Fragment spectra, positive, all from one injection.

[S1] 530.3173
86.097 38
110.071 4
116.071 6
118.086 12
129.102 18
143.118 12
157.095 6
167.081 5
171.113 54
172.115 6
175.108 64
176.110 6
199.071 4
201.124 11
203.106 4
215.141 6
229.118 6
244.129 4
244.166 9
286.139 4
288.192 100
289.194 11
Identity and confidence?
C24H44N5O8+; most likely C24H43N5O8 as [M+H]+. No structure assigned. Confidence 0.96. Eluted at 134 s.
Annotated peaks: m/z 288.192 C13H26N3O4+ | m/z 244.166 C11H22N3O3+ | m/z 229.118 C10H17N2O4+ | m/z 203.106 C13H15O2+ | m/z 201.124 C9H17N2O3+ | m/z 199.071 C8H11N2O4+ | m/z 175.108 C7H15N2O3+ | m/z 171.113 C8H15N2O2+ | m/z 167.081 C8H11N2O2+ | m/z 143.118 C7H15N2O+ | m/z 129.102 C6H13N2O+ | m/z 118.086 C5H12NO2+ | m/z 116.071 C5H10NO2+ | m/z 110.071 C5H8N3+ | m/z 86.097 C5H12N+

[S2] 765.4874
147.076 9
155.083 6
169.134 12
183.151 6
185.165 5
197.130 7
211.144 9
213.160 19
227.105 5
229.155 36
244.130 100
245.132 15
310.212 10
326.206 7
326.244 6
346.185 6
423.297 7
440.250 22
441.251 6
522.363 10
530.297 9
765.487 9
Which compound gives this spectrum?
C37H65N8O9+; most likely C37H64N8O9 as [M+H]+. No structure assigned. Confidence 0.95. Eluted at 220 s.
Annotated peaks: m/z 765.487 C37H65N8O9+ (precursor) | m/z 229.155 C11H21N2O3+ | m/z 213.160 C11H21N2O2+ | m/z 211.144 C11H19N2O2+ | m/z 197.130 C10H17N2O2+ | m/z 185.165 C10H21N2O+ | m/z 183.151 C10H19N2O+ | m/z 169.134 C9H17N2O+ | m/z 155.083 C7H11N2O2+ | m/z 147.076 C5H11N2O3+

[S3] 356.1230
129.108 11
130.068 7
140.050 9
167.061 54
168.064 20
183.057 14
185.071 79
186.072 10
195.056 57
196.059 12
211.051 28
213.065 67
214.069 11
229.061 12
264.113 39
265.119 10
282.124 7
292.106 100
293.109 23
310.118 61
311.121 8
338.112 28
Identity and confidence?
C18H18N3O5+; most likely C18H17N3O5 as [M+H]+. No structure assigned. Confidence 0.91. Eluted at 302 s.
Annotated peaks: m/z 338.112 C18H16N3O4+ loss of H2O | m/z 310.118 C17H16N3O3+ loss of CH2O2 | m/z 292.106 C17H14N3O2+ loss of CH2O2 + H2O | m/z 282.124 C16H16N3O2+ loss of C2H2O3 | m/z 264.113 C16H14N3O+ loss of C2H4O4 | m/z 229.061 C12H9N2O3+ | m/z 213.065 C12H9N2O2+ | m/z 211.051 C12H7N2O2+ | m/z 195.056 C12H7N2O+ | m/z 185.071 C11H9N2O+ | m/z 183.057 C11H7N2O+ | m/z 167.061 C11H7N2+ | m/z 140.050 C10H6N+
Possible structures for C18H17N3O5 [M+H]+ (probability): CC(C)C(NC(=O)c1nc(C(=O)O)cc2c1[nH]c1ccccc12)C(=O)O (in silico): 21% | something else: 79%

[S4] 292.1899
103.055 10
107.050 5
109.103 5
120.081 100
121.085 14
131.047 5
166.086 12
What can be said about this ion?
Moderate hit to Phe-C8:0, CCCCCCCC(=O)NC(Cc1ccccc1)C(=O)O; C17H25NO3 as [M+H]+. The formula is firmer than the structure. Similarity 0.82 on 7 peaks. Eluted at 343 s.
Annotated peaks: m/z 166.086 C9H12NO2+ | m/z 120.081 C8H10N+ | m/z 107.050 C7H7O+ | m/z 103.055 C8H7+

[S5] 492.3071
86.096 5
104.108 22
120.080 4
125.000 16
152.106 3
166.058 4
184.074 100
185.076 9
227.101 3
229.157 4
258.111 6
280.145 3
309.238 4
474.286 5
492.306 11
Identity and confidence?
Fragments are those of a lysophosphatidylcholine. Mass fits LPC 16:2, C24H46NO7P, as [M+H]+. Eluted at 348 s.
Annotated peaks: m/z 492.306 C24H47NO7P+ (precursor) | m/z 125.000 C2H6O4P+ | m/z 104.108 C5H14NO+ | m/z 86.096 C5H12N+

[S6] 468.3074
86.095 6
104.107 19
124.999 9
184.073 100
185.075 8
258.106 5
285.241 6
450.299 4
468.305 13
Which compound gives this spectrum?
LPC 14:0, C22H46NO7P, [M+H]+; lysophosphatidylcholine by its class-specific fragments. Eluted at 356 s.
Annotated peaks: m/z 468.305 C22H47NO7P+ (precursor) | m/z 450.299 C22H45NO6P+ loss of H2O | m/z 285.241 C17H33O3+ | m/z 124.999 C2H6O4P+ | m/z 104.107 C5H14NO+ | m/z 86.095 C5H12N+

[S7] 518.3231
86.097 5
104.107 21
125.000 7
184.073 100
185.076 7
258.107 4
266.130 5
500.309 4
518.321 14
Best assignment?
[M+H]+ of LPC 18:3, C26H48NO7P (rule-based lipid annotation). The chain is known only by its carbons and double bonds. Eluted at 362 s.
Annotated peaks: m/z 518.321 C26H49NO7P+ (precursor) | m/z 500.309 C26H47NO6P+ loss of H2O | m/z 184.073 C5H15NO4P+ | m/z 125.000 C2H6O4P+ | m/z 104.107 C5H14NO+ | m/z 86.097 C5H12N+

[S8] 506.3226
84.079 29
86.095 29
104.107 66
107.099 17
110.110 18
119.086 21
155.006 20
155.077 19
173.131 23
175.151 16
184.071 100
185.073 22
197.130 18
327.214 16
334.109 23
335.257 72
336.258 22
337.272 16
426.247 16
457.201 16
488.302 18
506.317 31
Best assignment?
lysophosphatidylcholine; LPC 17:2; C25H48NO7P; [M+H]+. Double-bond position and branching are not determined. Eluted at 366 s.
Annotated peaks: m/z 337.272 C21H37O3+ | m/z 335.257 C21H35O3+ | m/z 184.071 C5H15NO4P+ | m/z 173.131 C13H17+ | m/z 119.086 C9H11+ | m/z 104.107 C5H14NO+ | m/z 86.095 C5H12N+ | m/z 84.079 C5H10N+

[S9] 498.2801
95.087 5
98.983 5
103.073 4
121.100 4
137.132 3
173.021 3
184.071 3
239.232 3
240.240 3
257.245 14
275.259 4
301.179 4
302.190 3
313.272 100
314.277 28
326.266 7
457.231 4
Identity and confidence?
The ion is C22H45NO9P+. Confidence 1.00. Eluted at 376 s.
Annotated peaks: m/z 326.266 C19H36NO3+ | m/z 313.272 C19H37O3+ | m/z 275.259 C16H35O3+ | m/z 257.245 C16H33O2+ | m/z 98.983 H4O4P+ | m/z 95.087 C7H11+

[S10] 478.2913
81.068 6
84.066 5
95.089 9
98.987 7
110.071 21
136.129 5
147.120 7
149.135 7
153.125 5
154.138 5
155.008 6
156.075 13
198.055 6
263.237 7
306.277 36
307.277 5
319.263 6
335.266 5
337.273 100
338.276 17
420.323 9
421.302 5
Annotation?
lysophosphatidylethanolamine; LPE 18:2; C23H44NO7P; [M+H]+. The chain is known only by its carbons and double bonds. Eluted at 377 s.
Annotated peaks: m/z 337.273 C21H37O3+ | m/z 319.263 C21H35O2+ | m/z 306.277 C20H36NO+ | m/z 263.237 C18H31O+ | m/z 198.055 C12H8NO2+ | m/z 153.125 C10H17O+ | m/z 81.068 C6H9+

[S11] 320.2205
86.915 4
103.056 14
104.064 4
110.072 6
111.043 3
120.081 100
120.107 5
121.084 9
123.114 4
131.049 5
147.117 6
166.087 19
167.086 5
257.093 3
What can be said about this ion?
Tentative: Phe-C10:0 (C19H29NO3, [M+H]+), CCCCCCCCCC(=O)NC(Cc1ccccc1)C(=O)O, or a close isomer. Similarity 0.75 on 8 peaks. Eluted at 387 s.
Annotated peaks: m/z 167.086 C13H11+ | m/z 166.087 C9H12NO2+ | m/z 131.049 C9H7O+ | m/z 120.081 C8H10N+ | m/z 103.056 C8H7+

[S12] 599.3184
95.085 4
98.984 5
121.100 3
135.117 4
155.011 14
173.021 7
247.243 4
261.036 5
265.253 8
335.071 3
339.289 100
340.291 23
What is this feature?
C27H52O12P+; most likely C27H51O12P as [M+H]+. No structure assigned. Likely class: Glycerophospholipids. Confidence 0.98. Eluted at 387 s.
Annotated peaks: m/z 339.289 C21H39O3+ | m/z 265.253 C18H33O+ | m/z 173.021 C3H10O6P+ | m/z 155.011 C3H8O5P+ | m/z 135.117 C10H15+ | m/z 98.984 H4O4P+ | m/z 95.085 C7H11+

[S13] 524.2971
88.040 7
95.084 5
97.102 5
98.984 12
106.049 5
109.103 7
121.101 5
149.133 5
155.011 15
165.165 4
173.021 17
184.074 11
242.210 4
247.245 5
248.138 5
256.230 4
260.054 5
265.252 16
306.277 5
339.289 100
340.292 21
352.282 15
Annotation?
Tentative: LPS 18:1 (C24H46NO9P, [M+H]+). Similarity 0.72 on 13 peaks. Eluted at 394 s.
Annotated peaks: m/z 352.282 C21H38NO3+ | m/z 339.289 C21H39O3+ | m/z 265.252 C18H33O+ | m/z 173.021 C3H10O6P+ | m/z 155.011 C3H8O5P+ | m/z 121.101 C9H13+ | m/z 106.049 C3H8NO3+ | m/z 98.984 H4O4P+ | m/z 88.040 C3H6NO2+

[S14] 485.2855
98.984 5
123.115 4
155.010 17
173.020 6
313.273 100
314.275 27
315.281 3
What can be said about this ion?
C22H45O9P, [M+H]+: LPG 16:0 or an isomer (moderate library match). Eluted at 397 s.
Annotated peaks: m/z 313.273 C19H37O3+ | m/z 173.020 C3H10O6P+ | m/z 155.010 C3H8O5P+

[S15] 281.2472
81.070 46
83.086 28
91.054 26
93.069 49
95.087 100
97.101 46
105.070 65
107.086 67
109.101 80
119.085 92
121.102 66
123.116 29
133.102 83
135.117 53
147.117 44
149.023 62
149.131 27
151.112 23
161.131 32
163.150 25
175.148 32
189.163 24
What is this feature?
The ion is C18H33O2+. Confidence 1.00. Eluted at 494 s.
Annotated peaks: m/z 163.150 C12H19+ | m/z 151.112 C10H15O+ | m/z 149.131 C11H17+ | m/z 147.117 C11H15+ | m/z 135.117 C10H15+ | m/z 133.102 C10H13+ | m/z 123.116 C9H15+ | m/z 121.102 C9H13+ | m/z 119.085 C9H11+ | m/z 109.101 C8H13+ | m/z 107.086 C8H11+ | m/z 105.070 C8H9+ | m/z 97.101 C7H13+ | m/z 95.087 C7H11+ | m/z 93.069 C7H9+ | m/z 91.054 C7H7+ | m/z 83.086 C6H11+ | m/z 81.070 C6H9+

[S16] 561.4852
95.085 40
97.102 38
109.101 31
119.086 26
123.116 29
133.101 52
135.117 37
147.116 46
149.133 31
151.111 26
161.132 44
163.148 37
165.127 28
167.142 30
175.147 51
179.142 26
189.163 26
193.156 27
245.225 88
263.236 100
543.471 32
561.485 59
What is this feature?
The ion is C36H65O4+. Likely class: Fatty Acyls. Confidence 1.00. Eluted at 495 s.
Annotated peaks: m/z 561.485 C36H65O4+ (precursor) | m/z 543.471 C36H63O3+ loss of H2O | m/z 263.236 C18H31O+ | m/z 245.225 C18H29+ | m/z 189.163 C14H21+ | m/z 179.142 C12H19O+ | m/z 175.147 C13H19+ | m/z 167.142 C11H19O+ | m/z 165.127 C11H17O+ | m/z 163.148 C12H19+ | m/z 161.132 C12H17+ | m/z 151.111 C10H15O+ | m/z 149.133 C11H17+ | m/z 147.116 C11H15+ | m/z 135.117 C10H15+ | m/z 133.101 C10H13+ | m/z 123.116 C9H15+ | m/z 119.086 C9H11+ | m/z 109.101 C8H13+ | m/z 97.102 C7H13+ | m/z 95.085 C7H11+

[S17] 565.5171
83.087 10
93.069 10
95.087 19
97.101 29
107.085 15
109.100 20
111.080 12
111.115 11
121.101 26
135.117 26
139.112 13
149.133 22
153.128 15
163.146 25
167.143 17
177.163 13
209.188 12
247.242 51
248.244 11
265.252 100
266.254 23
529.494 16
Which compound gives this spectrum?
The ion is C36H69O4+. Confidence 1.00. Eluted at 523 s.
Annotated peaks: m/z 529.494 C36H65O2+ loss of 2 H2O | m/z 265.252 C18H33O+ | m/z 247.242 C18H31+ | m/z 209.188 C14H25O+ | m/z 177.163 C13H21+ | m/z 167.143 C11H19O+ | m/z 163.146 C12H19+ | m/z 153.128 C10H17O+ | m/z 149.133 C11H17+ | m/z 139.112 C9H15O+ | m/z 135.117 C10H15+ | m/z 121.101 C9H13+ | m/z 111.115 C8H15+ | m/z 111.080 C7H11O+ | m/z 109.100 C8H13+ | m/z 107.085 C8H11+ | m/z 97.101 C7H13+ | m/z 95.087 C7H11+ | m/z 93.069 C7H9+ | m/z 83.087 C6H11+

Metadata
Source given for the study: environmental samples
Acquired on: maXis
Preparation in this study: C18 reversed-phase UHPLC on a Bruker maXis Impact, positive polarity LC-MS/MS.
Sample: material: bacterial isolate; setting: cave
Dataset: Cave Bacteria Metabolic Profiling
